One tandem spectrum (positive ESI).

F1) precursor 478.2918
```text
95.0859: 25 C7H11+
97.0636: 22 C6H9O+
107.0867: 12
110.0716: 13
133.1035: 13
151.1480: 19 C11H19+
173.0207: 13 C3H10O6P+
232.9932: 15
306.2774: 52 C20H36NO+
311.1201: 13
321.1544: 14
336.1564: 17 C14H27NO6P+
337.2706: 100
338.2719: 13
```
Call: Lipid: LPE 18:2 (C23H44NO7P, [M+H]+). Retention 6.4 min.

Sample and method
Organism or sample type: Homo sapiens
Acquired on: maXis
Run details: material: sputum; method: C18 reversed-phase, positive ESI, maXis qTOF
Project: Cross Sectional CF Sputum Samples
MassIVE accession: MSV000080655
